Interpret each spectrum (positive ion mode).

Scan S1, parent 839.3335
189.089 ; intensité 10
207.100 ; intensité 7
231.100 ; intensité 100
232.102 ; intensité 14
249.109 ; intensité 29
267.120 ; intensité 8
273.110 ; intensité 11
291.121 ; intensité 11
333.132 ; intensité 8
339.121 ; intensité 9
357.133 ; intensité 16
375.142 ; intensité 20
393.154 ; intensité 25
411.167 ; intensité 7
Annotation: Unassigned. tR 264 s.

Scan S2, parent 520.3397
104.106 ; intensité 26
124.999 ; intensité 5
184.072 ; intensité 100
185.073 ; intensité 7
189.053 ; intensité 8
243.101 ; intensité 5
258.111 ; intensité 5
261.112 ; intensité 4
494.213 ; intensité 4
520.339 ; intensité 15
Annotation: Fragments are those of a lysophosphatidylcholine. Mass fits LPC 18:2, C26H50NO7P, as [M+H]+. Double-bond position and branching are not determined. tR 409 s.
Peak formulas, by exact mass: m/z 520.339 C26H51NO7P+ precursor; m/z 258.111 C15H16NO3+; m/z 189.053 C11H9O3+; m/z 124.999 C2H6O4P+; m/z 104.106 C5H14NO+

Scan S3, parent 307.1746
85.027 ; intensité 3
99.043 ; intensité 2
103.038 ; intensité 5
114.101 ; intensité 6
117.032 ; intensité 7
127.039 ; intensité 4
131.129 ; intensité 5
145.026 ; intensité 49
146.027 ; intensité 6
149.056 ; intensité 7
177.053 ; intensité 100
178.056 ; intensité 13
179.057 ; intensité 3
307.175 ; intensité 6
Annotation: [M+H]+ of C15H22N4O3: Feruloyl agmatine, COc1cc(C=CC(=O)NCCCCNC(=N)N)ccc1O, or an isomer much like it. tR 120 s.
Peak formulas, by exact mass: m/z 307.175 C15H23N4O3+ precursor; m/z 177.053 C10H9O3+; m/z 145.026 C9H5O2+; m/z 127.039 C6H7O3+; m/z 117.032 C8H5O+; m/z 114.101 C5H12N3+; m/z 103.038 C4H7O3+
Ranked candidates for C15H22N4O3 [M+H]+: Feruloyl agmatine, COc1cc(C=CC(=O)NCCCCNC(=N)N)ccc1O: 0.43; not listed: 0.57

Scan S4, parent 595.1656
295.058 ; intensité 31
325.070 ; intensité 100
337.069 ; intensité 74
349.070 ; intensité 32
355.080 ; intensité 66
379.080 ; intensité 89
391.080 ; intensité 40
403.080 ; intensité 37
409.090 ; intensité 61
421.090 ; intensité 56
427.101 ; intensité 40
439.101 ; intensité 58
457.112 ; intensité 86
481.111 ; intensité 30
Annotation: Vicenin 2, C27H30O15, [M+H]+, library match (level 2). SMILES O=c1cc(-c2ccc(O)cc2)oc2c(C3OC(CO)C(O)C(O)C3O)c(O)c(C3OC(CO)C(O)C(O)C3O)c(O)c12 Could also be 5,7-dihydroxy-3-(4-hydroxyphenyl)-6,8-bis[3,4,5-trihydroxy-6-(hydroxymethyl)oxan-2-yl]chromen-4-one (O=c1c(-c2ccc(O)cc2)coc2c(C3OC(CO)C(O)C(O)C3O)c(O)c(C3OC(CO)C(O)C(O)C3O)c(O)c12). Compound class: Phenylpropanoids and polyketides > Flavonoids. tR 200 s.
Peak formulas, by exact mass: m/z 439.101 C16H23O14+; m/z 421.090 C16H21O13+; m/z 409.090 C15H21O13+; m/z 403.080 C16H19O12+; m/z 391.080 C15H19O12+; m/z 379.080 C14H19O12+; m/z 349.070 C13H17O11+; m/z 295.058 C17H11O5+

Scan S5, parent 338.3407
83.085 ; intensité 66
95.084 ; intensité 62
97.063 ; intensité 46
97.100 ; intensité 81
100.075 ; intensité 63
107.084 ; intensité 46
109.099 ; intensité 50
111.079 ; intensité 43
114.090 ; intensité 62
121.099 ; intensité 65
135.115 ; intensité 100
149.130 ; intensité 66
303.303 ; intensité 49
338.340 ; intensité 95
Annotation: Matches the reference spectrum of FA 22:1 amide: C22H43NO, ion [M+H]+. tR 583 s.
Peak formulas, by exact mass: m/z 338.340 C22H44NO+ precursor; m/z 303.303 C22H39+ loss of H2O + NH3; m/z 149.130 C11H17+; m/z 135.115 C10H15+; m/z 121.099 C9H13+; m/z 114.090 C6H12NO+; m/z 111.079 C7H11O+; m/z 109.099 C8H13+; m/z 107.084 C8H11+; m/z 100.075 C5H10NO+; m/z 97.100 C7H13+; m/z 97.063 C6H9O+; m/z 95.084 C7H11+; m/z 83.085 C6H11+

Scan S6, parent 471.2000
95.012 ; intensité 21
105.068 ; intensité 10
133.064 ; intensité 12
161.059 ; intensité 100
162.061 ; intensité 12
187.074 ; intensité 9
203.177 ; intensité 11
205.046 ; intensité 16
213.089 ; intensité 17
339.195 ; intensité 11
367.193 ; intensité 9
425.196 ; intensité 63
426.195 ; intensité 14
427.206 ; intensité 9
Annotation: [M+H]+ of C26H30O8: Limonin, CC1(C)OC2CC(=O)OCC23C1CC(=O)C1(C)C3CCC2(C)C(c3ccoc3)OC(=O)C3OC321, or an isomer much like it. tR 326 s.
Peak formulas, by exact mass: m/z 427.206 C25H31O6+ loss of CO2; m/z 339.195 C22H27O3+; m/z 213.089 C14H13O2+; m/z 205.046 C11H9O4+; m/z 203.177 C15H23+; m/z 187.074 C12H11O2+; m/z 161.059 C10H9O2+; m/z 133.064 C9H9O+; m/z 105.068 C8H9+; m/z 95.012 C5H3O2+
Ranked candidates for C26H30O8 [M+H]+: Limonin, CC1(C)OC2CC(=O)OCC23C1CC(=O)C1(C)C3CCC2(C)C(c3ccoc3)OC(=O)C3OC321: 0.45; not listed: 0.55

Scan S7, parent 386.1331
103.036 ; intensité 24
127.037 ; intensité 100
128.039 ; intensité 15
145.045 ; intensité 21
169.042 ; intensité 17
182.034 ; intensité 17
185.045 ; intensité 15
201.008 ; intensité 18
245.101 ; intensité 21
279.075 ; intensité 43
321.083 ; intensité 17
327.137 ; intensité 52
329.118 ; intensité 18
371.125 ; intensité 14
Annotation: Unassigned. tR 158 s.

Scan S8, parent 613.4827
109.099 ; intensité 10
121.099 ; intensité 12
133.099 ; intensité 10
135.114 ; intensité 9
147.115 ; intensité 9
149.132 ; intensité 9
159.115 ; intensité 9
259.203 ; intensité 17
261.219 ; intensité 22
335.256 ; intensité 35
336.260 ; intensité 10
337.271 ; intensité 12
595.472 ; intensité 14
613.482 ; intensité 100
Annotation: C39H65O5+; most likely C39H64O5 as [M+H]+. No structure assigned. Likely class: Glycerolipids. tR 607 s.
Peak formulas, by exact mass: m/z 613.482 C39H65O5+ precursor; m/z 595.472 C39H63O4+ loss of H2O; m/z 337.271 C21H37O3+; m/z 335.256 C21H35O3+; m/z 261.219 C18H29O+; m/z 259.203 C18H27O+; m/z 159.115 C12H15+; m/z 149.132 C11H17+; m/z 147.115 C11H15+; m/z 135.114 C10H15+; m/z 133.099 C10H13+; m/z 121.099 C9H13+; m/z 109.099 C8H13+

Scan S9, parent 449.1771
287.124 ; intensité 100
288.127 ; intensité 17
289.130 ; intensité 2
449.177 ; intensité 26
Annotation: C21H30NaO9+; most likely C21H30O9 as [M+Na]+. No structure assigned. tR 228 s.

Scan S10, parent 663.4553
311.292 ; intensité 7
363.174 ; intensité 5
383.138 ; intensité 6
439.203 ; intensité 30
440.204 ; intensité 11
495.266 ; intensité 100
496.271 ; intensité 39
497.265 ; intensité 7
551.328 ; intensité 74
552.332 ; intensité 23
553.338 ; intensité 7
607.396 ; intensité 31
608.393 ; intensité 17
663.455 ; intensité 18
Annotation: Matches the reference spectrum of Tris(2,4-di-tert-butylphenyl)phosphate. Formula C42H63O4P, ion [M+H]+, structure CC(C)(C)c1ccc(OP(=O)(Oc2ccc(C(C)(C)C)cc2C(C)(C)C)Oc2ccc(C(C)(C)C)cc2C(C)(C)C)c(C(C)(C)C)c1. Class: Organic acids and derivatives / Organic phosphoric acids and derivatives. tR 709 s.
Peak formulas, by exact mass: m/z 551.328 C34H48O4P+; m/z 495.266 C30H40O4P+; m/z 439.203 C26H32O4P+; m/z 383.138 C22H24O4P+

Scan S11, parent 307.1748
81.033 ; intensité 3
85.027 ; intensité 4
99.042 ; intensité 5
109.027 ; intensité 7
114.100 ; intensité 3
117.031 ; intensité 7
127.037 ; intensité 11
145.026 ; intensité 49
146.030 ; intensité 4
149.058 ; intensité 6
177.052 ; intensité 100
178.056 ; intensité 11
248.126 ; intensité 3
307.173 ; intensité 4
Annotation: C15H22N4O3, [M+H]+: Feruloyl agmatine or an isomer (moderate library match). COc1cc(C=CC(=O)NCCCCN=C(N)N)ccc1O. Class: Phenylpropanoids and polyketides / Cinnamic acids and derivatives. tR 192 s.
Peak formulas, by exact mass: m/z 307.173 C15H23N4O3+ precursor; m/z 248.126 C14H18NO3+ loss of CH5N3; m/z 177.052 C10H9O3+; m/z 149.058 C9H9O2+; m/z 145.026 C9H5O2+; m/z 117.031 C8H5O+; m/z 114.100 C5H12N3+

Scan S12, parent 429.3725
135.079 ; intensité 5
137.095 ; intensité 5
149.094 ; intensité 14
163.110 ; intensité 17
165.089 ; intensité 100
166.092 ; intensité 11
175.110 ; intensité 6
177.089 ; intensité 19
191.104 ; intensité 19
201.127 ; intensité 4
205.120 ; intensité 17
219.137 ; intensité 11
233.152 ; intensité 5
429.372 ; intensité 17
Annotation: The ion is C29H49O2+. Likely class: Prenol lipids. tR 638 s.
Peak formulas, by exact mass: m/z 429.372 C29H49O2+ precursor; m/z 233.152 C15H21O2+; m/z 219.137 C14H19O2+; m/z 205.120 C13H17O2+; m/z 191.104 C12H15O2+; m/z 177.089 C11H13O2+; m/z 175.110 C12H15O+; m/z 165.089 C10H13O2+; m/z 163.110 C11H15O+; m/z 149.094 C10H13O+; m/z 137.095 C9H13O+; m/z 135.079 C9H11O+
Ranked candidates: Cc1c(C)c2c(c(C)c1O)C=CC(C)(CCCC(C)CCCC(C)CCCC(C)C)O2 as [M+H]+: 0.12; Tocopherylquinone, CC1=C(C)C(=O)C(CCC(C)(O)CCCC(C)CCCC(C)CCCC(C)C)=C(C)C1=O as [M+H-H2O]+: 0.09; Cc1c(C)c2c(c(C)c1O)CCC(C)(CCCC(C)CCCC(C)CCCC(C)(C)O)O2 as [M+H-H2O]+: 0.04; 13-hydroxy-alpha-tocopherol, Cc1c(C)c2c(c(C)c1O)CCC(C)(CCCC(C)CCCC(C)CCCC(C)CO)O2 as [M+H-H2O]+: 0.03; not listed: 0.72

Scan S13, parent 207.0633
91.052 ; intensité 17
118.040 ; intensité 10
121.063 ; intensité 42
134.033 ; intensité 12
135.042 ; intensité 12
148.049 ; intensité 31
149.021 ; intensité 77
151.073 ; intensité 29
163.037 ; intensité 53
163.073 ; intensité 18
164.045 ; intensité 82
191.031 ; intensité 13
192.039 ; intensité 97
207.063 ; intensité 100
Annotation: C11H10O4, seen as [M+H]+. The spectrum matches Citropten, COc1cc(OC)c2ccc(=O)oc2c1 (MSI level 2). A positional isomer or stereoisomer could give the same spectrum. Belongs to Phenylpropanoids and polyketides / Coumarins and derivatives. tR 305 s.
Peak formulas, by exact mass: m/z 207.063 C11H11O4+ precursor; m/z 191.031 C10H7O4+ loss of CH4; m/z 163.073 C10H11O2+ loss of CO2; m/z 163.037 C9H7O3+ loss of C2H4O; m/z 151.073 C9H11O2+ loss of C2O2; m/z 149.021 C8H5O3+ loss of C3H6O; m/z 135.042 C8H7O2+ loss of C3H4O2; m/z 121.063 C8H9O+ loss of C3H2O3

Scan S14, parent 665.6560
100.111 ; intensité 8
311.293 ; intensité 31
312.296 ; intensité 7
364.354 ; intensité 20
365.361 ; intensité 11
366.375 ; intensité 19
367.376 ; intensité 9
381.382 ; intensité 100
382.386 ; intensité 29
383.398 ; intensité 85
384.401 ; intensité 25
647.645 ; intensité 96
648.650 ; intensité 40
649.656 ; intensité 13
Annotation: C42H85N2O3+; most likely C42H84N2O3 as [M+H]+. No structure assigned. Likely class: Fatty Acyls. tR 679 s.
Peak formulas, by exact mass: m/z 647.645 C42H83N2O2+ loss of H2O; m/z 383.398 C24H51N2O+; m/z 381.382 C24H49N2O+; m/z 364.354 C24H46NO+; m/z 311.293 C20H39O2+; m/z 100.111 C6H14N+
Ranked candidates for C42H84N2O3 [M+H]+: CCCCCCCCCCCCCCCCCC(=O)NCCCCCCNC(=O)CCCCCCCCCCC(O)CCCCCC (in silico): 0.19; not listed: 0.81

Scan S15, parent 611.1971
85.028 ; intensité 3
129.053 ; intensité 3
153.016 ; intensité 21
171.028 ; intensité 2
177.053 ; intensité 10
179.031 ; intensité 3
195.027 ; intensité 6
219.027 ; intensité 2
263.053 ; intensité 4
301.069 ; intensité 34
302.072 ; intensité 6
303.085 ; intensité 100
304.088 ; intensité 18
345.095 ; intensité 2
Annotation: C28H34O15, seen as [M+H]+. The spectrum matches Hesperidin, COc1ccc(C2CC(=O)c3c(O)cc(OC4OC(COC5OC(C)C(O)C(O)C5O)C(O)C(O)C4O)cc3O2)cc1O (MSI level 2). The isomer Neohesperidin (COc1ccc(C2CC(=O)c3c(O)cc(OC4OC(CO)C(O)C(O)C4OC4OC(C)C(O)C(O)C4O)cc3O2)cc1O) fits about as well. Class: Flavonoids. tR 247 s.
Peak formulas, by exact mass: m/z 303.085 C16H15O6+; m/z 301.069 C16H13O6+; m/z 263.053 C13H11O6+; m/z 219.027 C11H7O5+; m/z 195.027 C9H7O5+; m/z 179.031 C9H7O4+; m/z 177.053 C10H9O3+; m/z 171.028 C7H7O5+; m/z 153.016 C7H5O4+; m/z 129.053 C6H9O3+; m/z 85.028 C4H5O2+

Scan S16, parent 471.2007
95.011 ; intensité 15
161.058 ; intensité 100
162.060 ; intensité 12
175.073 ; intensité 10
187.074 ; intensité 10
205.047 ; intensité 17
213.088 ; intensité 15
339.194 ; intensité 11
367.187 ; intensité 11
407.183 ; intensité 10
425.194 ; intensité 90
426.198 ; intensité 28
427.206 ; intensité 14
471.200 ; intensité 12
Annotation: [M+H]+ of C26H30O8. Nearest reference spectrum Limonin, CC1(C)OC2CC(=O)OCC23C1CC(=O)C1(C)C3CCC2(C)C(c3ccoc3)OC(=O)C3OC321; the fit is partial, so an isomer is as likely. tR 223 s.
Peak formulas, by exact mass: m/z 471.200 C26H31O8+ precursor; m/z 427.206 C25H31O6+ loss of CO2; m/z 425.194 C25H29O6+ loss of CH2O2; m/z 407.183 C25H27O5+ loss of CH2O2 + H2O; m/z 367.187 C23H27O4+; m/z 339.194 C22H27O3+; m/z 213.088 C14H13O2+; m/z 205.047 C11H9O4+; m/z 187.074 C12H11O2+; m/z 175.073 C11H11O2+; m/z 161.058 C10H9O2+; m/z 95.011 C5H3O2+

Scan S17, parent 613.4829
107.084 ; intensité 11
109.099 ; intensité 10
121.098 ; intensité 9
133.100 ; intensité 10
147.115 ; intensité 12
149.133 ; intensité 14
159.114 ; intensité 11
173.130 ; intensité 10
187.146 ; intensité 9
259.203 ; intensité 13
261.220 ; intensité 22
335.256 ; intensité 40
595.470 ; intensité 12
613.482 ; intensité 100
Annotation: C39H65O5+; most likely C39H64O5 as [M+H]+. No structure assigned. Likely class: Glycerolipids. tR 575 s.
Peak formulas, by exact mass: m/z 613.482 C39H65O5+ precursor; m/z 595.470 C39H63O4+ loss of H2O; m/z 335.256 C21H35O3+; m/z 261.220 C18H29O+; m/z 259.203 C18H27O+; m/z 187.146 C14H19+; m/z 173.130 C13H17+; m/z 159.114 C12H15+; m/z 147.115 C11H15+; m/z 133.100 C10H13+; m/z 109.099 C8H13+; m/z 107.084 C8H11+

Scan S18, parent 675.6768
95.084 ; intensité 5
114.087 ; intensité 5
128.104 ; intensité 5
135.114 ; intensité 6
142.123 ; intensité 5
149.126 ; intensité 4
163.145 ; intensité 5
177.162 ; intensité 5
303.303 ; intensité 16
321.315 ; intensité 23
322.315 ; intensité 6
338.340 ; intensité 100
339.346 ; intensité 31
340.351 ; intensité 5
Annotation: The ion is C44H87N2O2+. Likely class: Fatty Acyls. tR 585 s.
Peak formulas, by exact mass: m/z 338.340 C22H44NO+; m/z 321.315 C22H41O+; m/z 303.303 C22H39+; m/z 177.162 C13H21+; m/z 163.145 C12H19+; m/z 149.126 C6H17N2O2+; m/z 135.114 C10H15+; m/z 128.104 C7H14NO+; m/z 95.084 C7H11+

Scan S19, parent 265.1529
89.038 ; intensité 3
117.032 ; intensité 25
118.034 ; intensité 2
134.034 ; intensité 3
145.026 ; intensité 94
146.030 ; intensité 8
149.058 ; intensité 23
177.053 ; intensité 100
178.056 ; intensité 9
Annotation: Putatively Feruloylputrescine (C14H20N2O3, [M+H]+): COc1cc(C=CC(=O)NCCCCN)ccc1O Isomers are not excluded. (Phenylpropanoids and polyketides / Cinnamic acids and derivatives). tR 117 s.
Peak formulas, by exact mass: m/z 177.053 C10H9O3+ feruloyl acylium; m/z 149.058 C9H9O2+ (piece *C=Cc1ccc(O)c(OC)c1); m/z 145.026 C9H5O2+; m/z 117.032 C8H5O+; m/z 89.038 C7H5+

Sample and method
Source given for the study: food metagenome
Acquired on: maXis
Method: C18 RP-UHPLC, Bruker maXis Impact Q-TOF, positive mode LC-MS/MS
Extract: ethanol
Material: food and beverage
Title: Global Foodomics dataset 3500
Keywords: food
